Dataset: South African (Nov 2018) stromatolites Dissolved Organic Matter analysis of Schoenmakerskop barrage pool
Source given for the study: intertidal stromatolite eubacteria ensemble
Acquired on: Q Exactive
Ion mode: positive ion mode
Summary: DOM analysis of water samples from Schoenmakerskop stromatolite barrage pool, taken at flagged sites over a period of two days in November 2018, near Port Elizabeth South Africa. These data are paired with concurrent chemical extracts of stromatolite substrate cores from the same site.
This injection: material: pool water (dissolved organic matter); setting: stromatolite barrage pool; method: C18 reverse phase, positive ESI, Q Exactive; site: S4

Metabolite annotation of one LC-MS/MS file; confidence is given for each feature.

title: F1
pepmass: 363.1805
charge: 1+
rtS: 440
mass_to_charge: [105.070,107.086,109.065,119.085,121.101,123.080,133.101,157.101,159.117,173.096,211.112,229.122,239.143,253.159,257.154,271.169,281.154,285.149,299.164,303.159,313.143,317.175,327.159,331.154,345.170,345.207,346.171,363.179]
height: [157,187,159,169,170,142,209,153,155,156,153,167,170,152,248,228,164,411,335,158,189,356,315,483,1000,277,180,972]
assignment: ["C8H9+","C8H11+","C7H9O+","C9H11+",null,null,"C10H13+","C12H13+","C12H15+","C12H13O+","C15H15O+","C15H17O2+","C17H19O+","C18H21O+","C17H21O2+","C18H23O2+ (loss of C2H4O4)","C19H21O2+ (loss of CH6O4)","C18H21O3+ (loss of C2H6O3)","C19H23O3+ (loss of CH2O2 + H2O)","C18H23O4+ (loss of C2H4O2)","C19H21O4+ (loss of CH6O2)","C19H25O4+ (loss of CH2O2)","C20H23O4+ (loss of 2 H2O)","C19H23O5+ (loss of CH4O)","C20H25O5+ (loss of H2O)",null,null,"precursor"]
Result: The ion is C20H27O6+.

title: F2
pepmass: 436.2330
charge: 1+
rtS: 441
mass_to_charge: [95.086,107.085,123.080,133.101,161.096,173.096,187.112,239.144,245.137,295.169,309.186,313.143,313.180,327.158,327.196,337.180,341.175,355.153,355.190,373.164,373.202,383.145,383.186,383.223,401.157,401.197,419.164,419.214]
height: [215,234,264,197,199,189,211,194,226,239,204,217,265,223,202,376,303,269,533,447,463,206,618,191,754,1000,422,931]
assignment: ["C7H11+","C8H11+",null,"C10H13+","C11H13O+","C12H13O+","C13H15O+",null,null,"C20H23O2+","C21H25O2+",null,"C20H25O3+","C20H23O4+","C21H27O3+","C22H25O3+ (loss of CH9NO4)","C21H25O4+ (loss of C2H9NO3)","C21H23O5+ (loss of C2H11NO2)","C22H27O4+ (loss of CH7NO3)","C21H25O6+ (loss of C2H9NO)","C22H29O5+ (loss of CH5NO2)",null,"C23H27O5+ (loss of 2 H2O + NH3)",null,null,"C23H29O6+ (loss of H2O + NH3)",null,null]
Result: C23H34NO7+; most likely C23H30O7 as [M+NH4]+. No structure assigned.

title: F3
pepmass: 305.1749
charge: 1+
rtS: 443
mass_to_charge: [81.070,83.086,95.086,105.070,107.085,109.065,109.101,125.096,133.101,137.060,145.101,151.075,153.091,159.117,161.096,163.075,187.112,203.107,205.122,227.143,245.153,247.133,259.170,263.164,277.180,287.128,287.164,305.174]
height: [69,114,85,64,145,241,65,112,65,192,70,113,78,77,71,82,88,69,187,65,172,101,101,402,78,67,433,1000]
assignment: ["C6H9+","C6H11+","C7H11+","C8H9+","C8H11+","C7H9O+","C8H13+","C8H13O+","C10H13+","C8H9O2+","C11H13+","C9H11O2+","C9H13O2+","C12H15+","C11H13O+","C10H11O2+","C13H15O+","C13H15O2+","C13H17O2+","C16H19O+ (loss of C2H6O3)","C16H21O2+ (loss of C2H4O2)","C15H19O3+ (loss of C3H6O)","C17H23O2+ (loss of CH2O2)","C16H23O3+ (loss of C2H2O)","C17H25O3+ (loss of CO)",null,"C18H23O3+ (loss of H2O)","precursor"]
Result: The ion is C18H25O4+.

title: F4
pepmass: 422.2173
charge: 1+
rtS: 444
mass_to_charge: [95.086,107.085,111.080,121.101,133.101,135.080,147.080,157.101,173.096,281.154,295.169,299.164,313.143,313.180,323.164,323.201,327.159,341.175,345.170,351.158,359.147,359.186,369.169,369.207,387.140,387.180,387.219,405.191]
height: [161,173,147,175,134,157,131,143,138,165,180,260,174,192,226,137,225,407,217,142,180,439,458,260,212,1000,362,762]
assignment: ["C7H11+","C8H11+","C7H11O+",null,"C10H13+","C9H11O+","C10H11O+","C12H13+","C12H13O+","C19H21O2+","C20H23O2+","C19H23O3+","C19H21O4+","C20H25O3+","C21H23O3+ (loss of CH9NO4)",null,"C20H23O4+ (loss of C2H9NO3)","C21H25O4+ (loss of CH7NO3)","C20H25O5+ (loss of C2H7NO2)","C22H23O4+ (loss of H9NO3)",null,"C21H27O5+ (loss of CH5NO2)","C22H25O5+ (loss of 2 H2O + NH3)",null,null,"C22H27O6+ (loss of H2O + NH3)",null,"C22H29O7+ (loss of NH3)"]
Result: C22H32NO7+; most likely C22H28O7 as [M+NH4]+. No structure assigned.

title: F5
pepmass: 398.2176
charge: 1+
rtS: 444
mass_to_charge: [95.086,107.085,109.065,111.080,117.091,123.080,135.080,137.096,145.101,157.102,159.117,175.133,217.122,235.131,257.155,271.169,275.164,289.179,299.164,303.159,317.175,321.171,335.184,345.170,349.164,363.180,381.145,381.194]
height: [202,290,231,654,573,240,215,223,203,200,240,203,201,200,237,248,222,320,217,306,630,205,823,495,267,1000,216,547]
assignment: ["C7H11+","C8H11+","C7H9O+","C7H11O+","C6H13O2+",null,"C9H11O+","C9H13O+","C11H13+","C12H13+","C12H15+","C9H19O3+","C14H17O2+",null,null,"C18H23O2+","C17H23O3+","C18H25O3+","C19H23O3+ (loss of CH9NO4)","C18H23O4+ (loss of C2H9NO3)","C19H25O4+ (loss of CH7NO3)",null,"C19H27O5+ (loss of CH5NO2)","C20H25O5+ (loss of 2 H2O + NH3)","C19H25O6+ (loss of CH7NO)","C20H27O6+ (loss of H2O + NH3)",null,null]
Result: C20H32NO7+; most likely C20H28O7 as [M+NH4]+. No structure assigned.

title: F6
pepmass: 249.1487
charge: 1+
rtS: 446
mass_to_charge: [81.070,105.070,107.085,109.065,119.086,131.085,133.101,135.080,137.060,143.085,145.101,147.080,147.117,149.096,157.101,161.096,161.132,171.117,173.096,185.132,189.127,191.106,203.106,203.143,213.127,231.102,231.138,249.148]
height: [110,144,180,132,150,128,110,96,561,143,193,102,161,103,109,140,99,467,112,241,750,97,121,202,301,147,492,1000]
assignment: ["C6H9+","C8H9+","C8H11+","C7H9O+","C9H11+","C10H11+","C10H13+","C9H11O+","C8H9O2+","C11H11+","C11H13+","C10H11O+","C11H15+","C10H13O+","C12H13+ (loss of C3H8O3)","C11H13O+ (loss of C4H8O2)","C12H17+ (loss of C3H4O3)","C13H15+ (loss of C2H6O3)","C12H13O+ (loss of C3H8O2)","C14H17+ (loss of CH2O2 + H2O)","C13H17O+ (loss of C2H4O2)","C12H15O2+ (loss of C3H6O)","C13H15O2+ (loss of C2H6O)","C14H19O+ (loss of CH2O2)","C15H17O+ (loss of 2 H2O)",null,"C15H19O2+ (loss of H2O)","precursor"]
Result: C15H21O3+; most likely C15H20O3 as [M+H]+. No structure assigned.

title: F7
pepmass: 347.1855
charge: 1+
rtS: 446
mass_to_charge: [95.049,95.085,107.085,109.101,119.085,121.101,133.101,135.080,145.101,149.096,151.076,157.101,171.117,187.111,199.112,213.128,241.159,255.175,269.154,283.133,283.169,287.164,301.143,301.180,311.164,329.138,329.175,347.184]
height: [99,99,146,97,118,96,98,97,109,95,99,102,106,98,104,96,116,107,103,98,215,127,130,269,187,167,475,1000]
assignment: ["C6H7O+","C7H11+","C8H11+","C8H13+","C9H11+",null,"C10H13+","C9H11O+","C11H13+","C10H13O+","C9H11O2+","C12H13+","C13H15+","C13H15O+","C14H15O+","C15H17O+","C17H21O+","C18H23O+ (loss of C2H4O4)","C18H21O2+ (loss of C2H6O3)","C18H19O3+ (loss of C2H8O2)","C19H23O2+ (loss of CH2O2 + H2O)","C18H23O3+ (loss of C2H4O2)","C18H21O4+ (loss of C2H6O)","C19H25O3+ (loss of CH2O2)","C20H23O3+ (loss of 2 H2O)",null,"C20H25O4+ (loss of H2O)","precursor"]
Result: The ion is C20H27O5+.

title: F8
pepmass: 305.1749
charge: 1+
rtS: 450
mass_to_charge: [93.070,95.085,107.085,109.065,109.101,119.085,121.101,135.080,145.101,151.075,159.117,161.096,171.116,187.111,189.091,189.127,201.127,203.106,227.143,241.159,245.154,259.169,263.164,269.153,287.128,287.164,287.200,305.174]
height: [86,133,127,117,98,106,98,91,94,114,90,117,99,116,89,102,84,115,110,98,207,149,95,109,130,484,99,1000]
assignment: ["C7H9+","C7H11+","C8H11+","C7H9O+","C8H13+","C9H11+",null,"C9H11O+","C11H13+","C9H11O2+","C12H15+","C11H13O+","C13H15+","C13H15O+","C12H13O2+","C13H17O+","C14H17O+","C13H15O2+","C16H19O+ (loss of C2H6O3)","C17H21O+ (loss of CH2O2 + H2O)","C16H21O2+ (loss of C2H4O2)","C17H23O2+ (loss of CH2O2)",null,"C18H21O2+ (loss of 2 H2O)",null,"C18H23O3+ (loss of H2O)",null,"precursor"]
Result: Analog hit: parthenolide | C=C1C(=O)OC2C1CCC(C)=CCCC1(C)OC21 | [M+H]+ | delta +56.0262 | +C3H4O. That gives C18H24O4 ([M+H]+). The scaffold is a hypothesis.

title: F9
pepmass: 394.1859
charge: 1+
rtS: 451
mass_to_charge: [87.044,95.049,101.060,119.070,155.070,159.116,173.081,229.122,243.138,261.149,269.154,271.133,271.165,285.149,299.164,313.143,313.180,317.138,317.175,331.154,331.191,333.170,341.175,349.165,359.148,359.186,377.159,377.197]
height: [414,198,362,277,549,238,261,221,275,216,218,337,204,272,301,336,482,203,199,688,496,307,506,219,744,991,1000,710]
assignment: ["C4H7O2+","C6H7O+","C5H9O2+","C5H11O3+","C8H11O3+","C12H15+","C8H13O4+","C15H17O2+","C16H19O2+","C16H21O3+","C18H21O2+","C17H19O3+",null,"C18H21O3+","C19H23O3+ (loss of CH5NO4)","C19H21O4+ (loss of CH7NO3)",null,"C18H21O5+ (loss of C2H7NO2)","C19H25O4+ (loss of CH3NO3)","C19H23O5+ (loss of CH5NO2)",null,"C19H25O5+ (loss of CH3NO2)",null,"C19H25O6+ (loss of CH3NO)","C20H23O6+ (loss of H2O + NH3)",null,"C20H25O7+ (loss of NH3)",null]
Result: C20H28NO7+; most likely C20H24O7 as [M+NH4]+. No structure assigned.
Ranked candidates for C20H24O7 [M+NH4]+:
Ailanthone, C=C1C(O)C2(O)OCC34C(CC5C(C)=CC(=O)C(O)C5(C)C23)OC(=O)CC14 (16%)
CC1C(=O)OC2CC34C5CC(C(C)(C)C)C36CC(=O)OC6OC4(C(=O)O5)C21 (12%)
CC1C(=O)OC2CC34C5CC(C(C)(C)C)C36C=COC6OC4(C(=O)O5)C21O (5%)
something else (67%)

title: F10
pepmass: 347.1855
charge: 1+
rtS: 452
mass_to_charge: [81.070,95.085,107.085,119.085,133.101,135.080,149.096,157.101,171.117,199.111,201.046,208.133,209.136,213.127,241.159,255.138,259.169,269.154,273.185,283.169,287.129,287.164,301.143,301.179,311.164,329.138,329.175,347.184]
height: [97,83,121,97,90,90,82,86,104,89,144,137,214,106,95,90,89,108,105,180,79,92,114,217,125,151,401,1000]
assignment: ["C6H9+","C7H11+","C8H11+","C9H11+","C10H13+","C9H11O+","C10H13O+","C12H13+","C13H15+","C14H15O+",null,null,null,"C15H17O+","C17H21O+","C17H19O2+ (loss of C3H8O3)","C17H23O2+ (loss of C3H4O3)","C18H21O2+ (loss of C2H6O3)","C18H25O2+ (loss of C2H2O3)","C19H23O2+ (loss of CH2O2 + H2O)","C17H19O4+ (loss of C3H8O)","C18H23O3+ (loss of C2H4O2)","C18H21O4+ (loss of C2H6O)","C19H25O3+ (loss of CH2O2)","C20H23O3+ (loss of 2 H2O)",null,"C20H25O4+ (loss of H2O)","precursor"]
Result: The ion is C20H27O5+.

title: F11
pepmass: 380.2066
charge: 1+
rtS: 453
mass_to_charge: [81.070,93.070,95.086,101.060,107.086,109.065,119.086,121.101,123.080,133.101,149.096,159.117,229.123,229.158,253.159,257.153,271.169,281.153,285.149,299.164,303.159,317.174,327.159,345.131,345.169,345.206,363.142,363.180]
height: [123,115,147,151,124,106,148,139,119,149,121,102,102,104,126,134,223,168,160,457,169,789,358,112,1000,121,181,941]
assignment: ["C6H9+","C7H9+","C7H11+","C5H9O2+","C8H11+","C7H9O+","C9H11+",null,null,"C10H13+","C10H13O+","C12H15+","C15H17O2+","C16H21O+","C18H21O+","C17H21O2+","C18H23O2+","C19H21O2+ (loss of CH9NO4)","C18H21O3+ (loss of C2H9NO3)","C19H23O3+ (loss of CH7NO3)","C18H23O4+ (loss of C2H7NO2)","C19H25O4+ (loss of CH5NO2)","C20H23O4+ (loss of 2 H2O + NH3)",null,"C20H25O5+ (loss of H2O + NH3)",null,null,"C20H27O6+ (loss of NH3)"]
Result: C20H30NO6+; most likely C20H26O6 as [M+NH4]+. No structure assigned.

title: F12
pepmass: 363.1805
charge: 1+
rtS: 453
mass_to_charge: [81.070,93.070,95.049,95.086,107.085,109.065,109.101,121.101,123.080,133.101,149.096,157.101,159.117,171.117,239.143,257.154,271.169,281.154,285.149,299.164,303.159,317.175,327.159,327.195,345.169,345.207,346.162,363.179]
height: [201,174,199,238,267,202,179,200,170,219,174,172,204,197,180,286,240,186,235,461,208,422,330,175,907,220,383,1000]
assignment: ["C6H9+","C7H9+","C6H7O+","C7H11+","C8H11+","C7H9O+","C8H13+",null,null,"C10H13+","C10H13O+","C12H13+","C12H15+","C13H15+","C17H19O+","C17H21O2+","C18H23O2+ (loss of C2H4O4)","C19H21O2+ (loss of CH6O4)","C18H21O3+ (loss of C2H6O3)","C19H23O3+ (loss of CH2O2 + H2O)","C18H23O4+ (loss of C2H4O2)","C19H25O4+ (loss of CH2O2)","C20H23O4+ (loss of 2 H2O)",null,"C20H25O5+ (loss of H2O)",null,null,"precursor"]
Result: The ion is C20H27O6+.

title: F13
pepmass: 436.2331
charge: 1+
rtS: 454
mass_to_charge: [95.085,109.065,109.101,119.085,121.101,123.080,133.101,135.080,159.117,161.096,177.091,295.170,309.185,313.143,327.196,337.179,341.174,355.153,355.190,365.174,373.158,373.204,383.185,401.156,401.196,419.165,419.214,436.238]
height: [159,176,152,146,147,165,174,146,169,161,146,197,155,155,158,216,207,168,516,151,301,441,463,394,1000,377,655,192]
assignment: ["C7H11+","C7H9O+","C8H13+","C9H11+",null,null,"C10H13+","C9H11O+","C12H15+","C11H13O+","C11H13O2+","C20H23O2+","C21H25O2+",null,"C21H27O3+","C22H25O3+ (loss of CH9NO4)","C21H25O4+ (loss of C2H9NO3)","C21H23O5+ (loss of C2H11NO2)","C22H27O4+ (loss of CH7NO3)","C23H25O4+ (loss of H9NO3)",null,null,"C23H27O5+ (loss of 2 H2O + NH3)",null,"C23H29O6+ (loss of H2O + NH3)",null,null,null]
Result: C23H34NO7+; most likely C23H30O7 as [M+NH4]+. No structure assigned.

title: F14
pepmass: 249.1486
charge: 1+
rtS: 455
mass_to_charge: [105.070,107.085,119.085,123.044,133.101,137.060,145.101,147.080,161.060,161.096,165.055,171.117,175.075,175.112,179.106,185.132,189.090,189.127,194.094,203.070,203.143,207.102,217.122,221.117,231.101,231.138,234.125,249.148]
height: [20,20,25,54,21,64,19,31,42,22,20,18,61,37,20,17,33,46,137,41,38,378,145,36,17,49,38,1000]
assignment: ["C8H9+","C8H11+","C9H11+","C7H7O2+","C10H13+","C8H9O2+","C11H13+","C10H11O+","C10H9O2+ (loss of C5H12O)","C11H13O+ (loss of C4H8O2)","C9H9O3+ (loss of C6H12)","C13H15+ (loss of C2H6O3)","C11H11O2+ (loss of C4H10O)","C12H15O+ (loss of C3H6O2)","C11H15O2+ (loss of C4H6O)","C14H17+ (loss of CH2O2 + H2O)",null,"C13H17O+ (loss of C2H4O2)","C11H14O3+•",null,"C14H19O+ (loss of CH2O2)","C12H15O3+ (loss of C3H6)","C14H17O2+ (loss of CH4O)","C13H17O3+ (loss of C2H4)",null,"C15H19O2+ (loss of H2O)",null,"precursor"]
Result: The ion is C15H21O3+.

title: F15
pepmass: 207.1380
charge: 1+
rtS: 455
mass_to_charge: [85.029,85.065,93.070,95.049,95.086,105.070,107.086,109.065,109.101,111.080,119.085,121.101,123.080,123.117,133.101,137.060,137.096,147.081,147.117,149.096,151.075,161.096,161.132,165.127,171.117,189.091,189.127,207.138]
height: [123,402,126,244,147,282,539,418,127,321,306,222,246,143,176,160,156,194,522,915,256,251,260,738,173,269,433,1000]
assignment: ["C4H5O2+","C5H9O+","C7H9+","C6H7O+","C7H11+","C8H9+","C8H11+","C7H9O+ (loss of C6H10O)","C8H13+ (loss of C5H6O2)","C7H11O+ (loss of C6H8O)","C9H11+ (loss of C4H8O2)",null,null,"C9H15+ (loss of C4H4O2)","C10H13+ (loss of C3H6O2)","C8H9O2+ (loss of C5H10)","C9H13O+ (loss of C4H6O)","C10H11O+ (loss of C3H8O)","C11H15+ (loss of C2H4O2)","C10H13O+ (loss of C3H6O)","C9H11O2+ (loss of C4H8)","C11H13O+ (loss of C2H6O)","C12H17+ (loss of CH2O2)","C11H17O+ (loss of C2H2O)","C13H15+ (loss of 2 H2O)",null,"C13H17O+ (loss of H2O)","precursor"]
Result: The ion is C13H19O2+.

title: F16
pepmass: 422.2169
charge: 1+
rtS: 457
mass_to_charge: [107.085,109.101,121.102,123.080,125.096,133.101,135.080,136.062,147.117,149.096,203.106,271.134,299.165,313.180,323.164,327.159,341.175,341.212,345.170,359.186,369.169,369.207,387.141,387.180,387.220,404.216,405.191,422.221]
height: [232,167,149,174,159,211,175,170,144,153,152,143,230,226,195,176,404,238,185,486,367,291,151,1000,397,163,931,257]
assignment: ["C8H11+","C8H13+",null,null,"C8H13O+","C10H13+","C9H11O+",null,"C11H15+","C10H13O+","C13H15O2+","C17H19O3+","C19H23O3+","C20H25O3+","C21H23O3+ (loss of CH9NO4)","C20H23O4+ (loss of C2H9NO3)","C21H25O4+ (loss of CH7NO3)",null,"C20H25O5+ (loss of C2H7NO2)","C21H27O5+ (loss of CH5NO2)","C22H25O5+ (loss of 2 H2O + NH3)",null,null,"C22H27O6+ (loss of H2O + NH3)",null,null,"C22H29O7+ (loss of NH3)","precursor"]
Result: C22H32NO7+; most likely C22H28O7 as [M+NH4]+. No structure assigned.

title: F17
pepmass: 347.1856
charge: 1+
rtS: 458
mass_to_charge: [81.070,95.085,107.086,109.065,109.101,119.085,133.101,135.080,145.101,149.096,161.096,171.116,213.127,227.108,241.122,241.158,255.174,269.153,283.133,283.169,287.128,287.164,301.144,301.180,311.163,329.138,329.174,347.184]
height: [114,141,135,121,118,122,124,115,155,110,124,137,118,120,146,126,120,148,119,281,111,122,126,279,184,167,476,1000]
assignment: ["C6H9+","C7H11+","C8H11+","C7H9O+","C8H13+","C9H11+","C10H13+","C9H11O+","C11H13+","C10H13O+","C11H13O+","C13H15+","C15H17O+",null,"C16H17O2+","C17H21O+","C18H23O+ (loss of C2H4O4)","C18H21O2+ (loss of C2H6O3)","C18H19O3+ (loss of C2H8O2)","C19H23O2+ (loss of CH2O2 + H2O)","C17H19O4+ (loss of C3H8O)","C18H23O3+ (loss of C2H4O2)","C18H21O4+ (loss of C2H6O)","C19H25O3+ (loss of CH2O2)","C20H23O3+ (loss of 2 H2O)",null,"C20H25O4+ (loss of H2O)","precursor"]
Result: The ion is C20H27O5+.

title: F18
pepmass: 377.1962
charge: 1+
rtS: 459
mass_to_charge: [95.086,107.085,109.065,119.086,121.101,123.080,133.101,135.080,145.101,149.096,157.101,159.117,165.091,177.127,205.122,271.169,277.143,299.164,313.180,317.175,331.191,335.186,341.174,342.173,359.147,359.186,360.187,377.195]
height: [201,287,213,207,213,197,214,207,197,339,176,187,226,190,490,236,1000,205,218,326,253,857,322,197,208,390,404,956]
assignment: ["C7H11+","C8H11+","C7H9O+","C9H11+",null,null,"C10H13+","C9H11O+","C11H13+","C10H13O+","C12H13+","C12H15+","C10H13O2+","C12H17O+","C13H17O2+","C18H23O2+","C16H21O4+","C19H23O3+ (loss of C2H6O3)","C20H25O3+ (loss of CH2O2 + H2O)","C19H25O4+ (loss of C2H4O2)","C20H27O4+ (loss of CH2O2)","C19H27O5+ (loss of C2H2O)","C21H25O4+ (loss of 2 H2O)",null,null,"C21H27O5+ (loss of H2O)",null,"precursor"]
Result: The ion is C21H29O6+.

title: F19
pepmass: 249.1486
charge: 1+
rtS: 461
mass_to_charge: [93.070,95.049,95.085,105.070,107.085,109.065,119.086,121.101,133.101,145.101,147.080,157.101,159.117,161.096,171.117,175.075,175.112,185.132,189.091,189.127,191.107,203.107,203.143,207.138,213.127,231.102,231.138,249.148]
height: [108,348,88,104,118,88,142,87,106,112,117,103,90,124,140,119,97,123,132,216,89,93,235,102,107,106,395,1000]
assignment: ["C7H9+","C6H7O+","C7H11+","C8H9+","C8H11+","C7H9O+","C9H11+",null,"C10H13+","C11H13+","C10H11O+","C12H13+ (loss of C3H8O3)","C12H15+ (loss of C3H6O3)","C11H13O+ (loss of C4H8O2)","C13H15+ (loss of C2H6O3)","C11H11O2+ (loss of C4H10O)","C12H15O+ (loss of C3H6O2)","C14H17+ (loss of CH2O2 + H2O)","C12H13O2+ (loss of C3H8O)","C13H17O+ (loss of C2H4O2)","C12H15O2+ (loss of C3H6O)","C13H15O2+ (loss of C2H6O)","C14H19O+ (loss of CH2O2)","C13H19O2+ (loss of C2H2O)","C15H17O+ (loss of 2 H2O)",null,"C15H19O2+ (loss of H2O)","precursor"]
Result: C15H21O3+; most likely C15H20O3 as [M+H]+. No structure assigned. Likely class: Prenol lipids.

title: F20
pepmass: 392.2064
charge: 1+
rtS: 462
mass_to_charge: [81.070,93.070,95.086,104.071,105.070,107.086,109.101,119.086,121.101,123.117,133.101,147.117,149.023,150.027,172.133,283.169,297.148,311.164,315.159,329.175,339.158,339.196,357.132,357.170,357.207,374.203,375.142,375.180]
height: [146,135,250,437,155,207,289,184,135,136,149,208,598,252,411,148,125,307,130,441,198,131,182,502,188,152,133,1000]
assignment: ["C6H9+","C7H9+","C7H11+",null,"C8H9+","C8H11+","C8H13+","C9H11+",null,"C9H15+","C10H13+","C11H15+","C8H5O3+",null,"C9H18NO2+","C19H23O2+","C19H21O3+ (loss of C2H9NO3)","C20H23O3+ (loss of CH7NO3)","C19H23O4+ (loss of C2H7NO2)","C20H25O4+ (loss of CH5NO2)","C21H23O4+ (loss of 2 H2O + NH3)",null,null,"C21H25O5+ (loss of H2O + NH3)",null,null,null,"C21H27O6+ (loss of NH3)"]
Result: Tentative composition C21H30NO6+.

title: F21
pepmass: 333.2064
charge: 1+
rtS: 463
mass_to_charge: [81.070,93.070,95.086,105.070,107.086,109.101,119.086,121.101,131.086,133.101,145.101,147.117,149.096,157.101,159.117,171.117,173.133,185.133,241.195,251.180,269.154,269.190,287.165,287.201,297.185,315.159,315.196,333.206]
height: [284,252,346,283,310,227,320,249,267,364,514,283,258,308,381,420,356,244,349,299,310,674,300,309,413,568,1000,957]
assignment: ["C6H9+","C7H9+","C7H11+","C8H9+","C8H11+","C8H13+","C9H11+",null,"C10H11+","C10H13+","C11H13+","C11H15+","C10H13O+","C12H13+","C12H15+","C13H15+","C13H17+","C14H17+","C18H25+ (loss of C2H4O4)","C19H23+ (loss of CH6O4)","C18H21O2+ (loss of C2H8O2)","C19H25O+ (loss of CH2O2 + H2O)","C18H23O3+ (loss of C2H6O)","C19H27O2+ (loss of CH2O2)","C20H25O2+ (loss of 2 H2O)",null,"C20H27O3+ (loss of H2O)","precursor"]
Result: The ion is C20H29O4+.

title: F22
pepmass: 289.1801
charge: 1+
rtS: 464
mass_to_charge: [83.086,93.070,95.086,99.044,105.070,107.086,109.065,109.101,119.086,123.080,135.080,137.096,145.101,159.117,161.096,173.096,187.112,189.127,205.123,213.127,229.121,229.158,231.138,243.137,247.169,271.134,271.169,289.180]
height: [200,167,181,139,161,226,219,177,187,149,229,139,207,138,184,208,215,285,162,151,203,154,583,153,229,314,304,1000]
assignment: ["C6H11+","C7H9+","C7H11+","C5H7O2+","C8H9+","C8H11+","C7H9O+","C8H13+","C9H11+",null,"C9H11O+","C9H13O+","C11H13+","C12H15+","C11H13O+","C12H13O+","C13H15O+","C13H17O+","C13H17O2+ (loss of C5H8O)","C15H17O+ (loss of C3H8O2)",null,"C16H21O+ (loss of C2H4O2)","C15H19O2+ (loss of C3H6O)","C16H19O2+ (loss of C2H6O)","C16H23O2+ (loss of C2H2O)",null,"C18H23O2+ (loss of H2O)","precursor"]
Result: The ion is C18H25O3+.
